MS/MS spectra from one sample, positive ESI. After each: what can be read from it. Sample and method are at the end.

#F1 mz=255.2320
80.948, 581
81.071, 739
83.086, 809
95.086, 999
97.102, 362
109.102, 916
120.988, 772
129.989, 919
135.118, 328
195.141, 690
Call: Composition C16H31O2+; not identified further. (p = 1.00). Retention time: 6.6 min.
Fragment ions: m/z 81.071 C6H9+; m/z 83.086 C6H11+; m/z 95.086 C7H11+; m/z 97.102 C7H13+; m/z 109.102 C8H13+; m/z 135.118 C10H15+

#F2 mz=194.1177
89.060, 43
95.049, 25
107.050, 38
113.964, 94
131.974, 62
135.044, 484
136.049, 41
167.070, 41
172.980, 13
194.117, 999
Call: Composition C11H16NO2+; not identified further. (p = 0.99). Retention time: 6.6 min.
Fragment ions: m/z 95.049 C6H7O+; m/z 107.050 C7H7O+; m/z 135.044 C8H7O2+; m/z 194.117 C11H16NO2+ precursor

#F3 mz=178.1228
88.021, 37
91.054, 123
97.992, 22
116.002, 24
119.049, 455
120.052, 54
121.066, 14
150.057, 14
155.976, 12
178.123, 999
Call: Composition C11H16NO+; not identified further. (p = 1.00). Retention time: 6.7 min.
Fragment ions: m/z 91.054 C7H7+; m/z 119.049 C8H7O+; m/z 178.123 C11H16NO+ precursor

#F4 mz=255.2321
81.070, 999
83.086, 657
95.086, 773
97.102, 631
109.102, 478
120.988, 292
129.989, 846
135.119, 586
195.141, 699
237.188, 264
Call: Composition C16H31O2+; not identified further. (p = 1.00). Retention time: 6.7 min.
Fragment ions: m/z 81.070 C6H9+; m/z 83.086 C6H11+; m/z 95.086 C7H11+; m/z 97.102 C7H13+; m/z 109.102 C8H13+; m/z 135.119 C10H15+

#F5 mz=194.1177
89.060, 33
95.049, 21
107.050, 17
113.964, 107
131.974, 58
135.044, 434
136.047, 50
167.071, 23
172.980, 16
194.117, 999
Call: Composition C11H16NO2+; not identified further. (p = 0.99). Retention time: 6.7 min.
Fragment ions: m/z 95.049 C6H7O+; m/z 135.044 C8H7O2+; m/z 194.117 C11H16NO2+ precursor

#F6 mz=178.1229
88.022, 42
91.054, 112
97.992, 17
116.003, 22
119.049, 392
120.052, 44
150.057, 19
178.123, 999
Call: Composition C11H16NO+; not identified further. (p = 1.00). Retention time: 6.8 min.
Fragment ions: m/z 91.054 C7H7+; m/z 119.049 C8H7O+; m/z 178.123 C11H16NO+ precursor

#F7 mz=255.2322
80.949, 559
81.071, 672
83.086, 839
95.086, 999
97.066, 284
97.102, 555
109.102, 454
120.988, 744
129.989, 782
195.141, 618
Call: Composition C16H31O2+; not identified further. (p = 1.00). Retention time: 6.8 min.
Fragment ions: m/z 81.071 C6H9+; m/z 83.086 C6H11+; m/z 95.086 C7H11+; m/z 97.066 C6H9O+; m/z 97.102 C7H13+; m/z 109.102 C8H13+

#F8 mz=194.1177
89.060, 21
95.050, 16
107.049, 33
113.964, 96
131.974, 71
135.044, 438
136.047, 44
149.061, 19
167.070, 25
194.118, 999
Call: Composition C11H16NO2+; not identified further. (p = 0.99). Retention time: 6.8 min.
Fragment ions: m/z 107.049 C7H7O+; m/z 135.044 C8H7O2+; m/z 149.061 C9H9O2+; m/z 194.118 C11H16NO2+ precursor

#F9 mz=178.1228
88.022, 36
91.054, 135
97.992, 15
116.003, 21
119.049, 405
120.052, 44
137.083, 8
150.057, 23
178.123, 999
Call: Composition C11H16NO+; not identified further. (p = 1.00). Retention time: 6.8 min.
Fragment ions: m/z 91.054 C7H7+; m/z 119.049 C8H7O+; m/z 178.123 C11H16NO+ precursor

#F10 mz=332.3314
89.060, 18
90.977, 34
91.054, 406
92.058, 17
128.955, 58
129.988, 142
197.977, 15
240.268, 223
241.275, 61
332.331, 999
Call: Benzyl-dimethyl-tetradecylammonium, CCCCCCCCCCCCCC[N+](C)(C)Cc1ccccc1 or a close isomer (C23H42N, [M]+). Likely class: Benzene and substituted derivatives. (p = 0.92). Retention time: 6.9 min.
Structure candidates for C23H42N [M]+, most likely first: Benzyl-dimethyl-tetradecylammonium, CCCCCCCCCCCCCC[N+](C)(C)Cc1ccccc1 0.92; other 0.08
Fragment ions: m/z 91.054 C7H7+; m/z 240.268 C16H34N+; m/z 332.331 C23H42N+ precursor

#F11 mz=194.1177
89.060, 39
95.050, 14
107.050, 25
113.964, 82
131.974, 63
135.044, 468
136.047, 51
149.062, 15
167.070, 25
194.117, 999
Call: Composition C11H16NO2+; not identified further. (p = 0.99). Retention time: 6.9 min.
Fragment ions: m/z 107.050 C7H7O+; m/z 135.044 C8H7O2+; m/z 194.117 C11H16NO2+ precursor

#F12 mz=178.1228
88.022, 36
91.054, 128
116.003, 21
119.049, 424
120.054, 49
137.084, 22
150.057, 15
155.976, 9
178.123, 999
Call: Composition C11H16NO+; not identified further. (p = 0.96). Retention time: 6.9 min.
Fragment ions: m/z 91.054 C7H7+; m/z 119.049 C8H7O+; m/z 178.123 C11H16NO+ precursor

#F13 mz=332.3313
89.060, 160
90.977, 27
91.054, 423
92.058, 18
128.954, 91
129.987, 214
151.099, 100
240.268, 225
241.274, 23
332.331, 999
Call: Benzyl-dimethyl-tetradecylammonium, CCCCCCCCCCCCCC[N+](C)(C)Cc1ccccc1 or a close isomer (C23H42N, [M]+). Likely class: Benzene and substituted derivatives. (p = 0.91). Retention time: 7.0 min.
Structure candidates for C23H42N [M]+, most likely first: Benzyl-dimethyl-tetradecylammonium, CCCCCCCCCCCCCC[N+](C)(C)Cc1ccccc1 0.91; other 0.09
Fragment ions: m/z 91.054 C7H7+; m/z 240.268 C16H34N+; m/z 332.331 C23H42N+ precursor

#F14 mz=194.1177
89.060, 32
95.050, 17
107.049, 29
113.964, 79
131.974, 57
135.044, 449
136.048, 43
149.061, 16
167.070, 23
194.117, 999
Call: Composition C11H16NO2+; not identified further. (p = 0.99). Retention time: 7.0 min.
Fragment ions: m/z 107.049 C7H7O+; m/z 135.044 C8H7O2+; m/z 194.117 C11H16NO2+ precursor

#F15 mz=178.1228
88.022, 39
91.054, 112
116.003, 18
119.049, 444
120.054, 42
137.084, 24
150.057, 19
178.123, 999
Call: Composition C11H16NO+; not identified further. (p = 0.96). Retention time: 7.0 min.
Fragment ions: m/z 91.054 C7H7+; m/z 119.049 C8H7O+; m/z 178.123 C11H16NO+ precursor

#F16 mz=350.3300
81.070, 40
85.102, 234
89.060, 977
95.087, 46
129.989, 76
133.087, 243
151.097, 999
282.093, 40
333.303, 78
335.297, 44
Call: C19H44NO4+; most likely C19H40O4 as [M+NH4]+. No structure assigned. Likely class: Organooxygen compounds. (p = 0.92). Retention time: 7.1 min.
Structure candidates for C19H40O4 [M+NH4]+, most likely first: 2-[2-(2-tridecoxyethoxy)ethoxy]ethanol, CCCCCCCCCCCCCOCCOCCOCCO 0.50; 2-[2-(2-tridecan-2-yloxyethoxy)ethoxy]ethanol, CCCCCCCCCCCC(C)OCCOCCOCCO 0.09; other 0.41
Fragment ions: m/z 81.070 C6H9+; m/z 85.102 C6H13+; m/z 95.087 C7H11+; m/z 151.097 C6H15O4+; m/z 333.303 C19H41O4+

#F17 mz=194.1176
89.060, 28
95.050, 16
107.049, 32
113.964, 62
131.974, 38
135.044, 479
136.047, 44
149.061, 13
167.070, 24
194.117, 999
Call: Composition C11H16NO2+; not identified further. (p = 0.99). Retention time: 7.1 min.
Fragment ions: m/z 107.049 C7H7O+; m/z 135.044 C8H7O2+; m/z 194.117 C11H16NO2+ precursor

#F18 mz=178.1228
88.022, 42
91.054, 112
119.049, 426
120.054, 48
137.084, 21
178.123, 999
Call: Composition C11H16NO+; not identified further. (p = 1.00). Retention time: 7.1 min.
Fragment ions: m/z 91.054 C7H7+; m/z 119.049 C8H7O+; m/z 178.123 C11H16NO+ precursor

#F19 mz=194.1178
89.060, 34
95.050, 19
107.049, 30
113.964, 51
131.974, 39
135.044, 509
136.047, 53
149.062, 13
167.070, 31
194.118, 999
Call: Composition C11H16NO2+; not identified further. (p = 0.99). Retention time: 7.2 min.
Fragment ions: m/z 107.049 C7H7O+; m/z 135.044 C8H7O2+; m/z 194.118 C11H16NO2+ precursor

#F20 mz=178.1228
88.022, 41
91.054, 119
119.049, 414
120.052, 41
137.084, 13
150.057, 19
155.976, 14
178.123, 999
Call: Composition C11H16NO+; not identified further. (p = 1.00). Retention time: 7.2 min.
Fragment ions: m/z 91.054 C7H7+; m/z 119.049 C8H7O+; m/z 178.123 C11H16NO+ precursor

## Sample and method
Acquired on: Q Exactive
Run type: blank
Project: hair follicles propimycin detection
Keywords: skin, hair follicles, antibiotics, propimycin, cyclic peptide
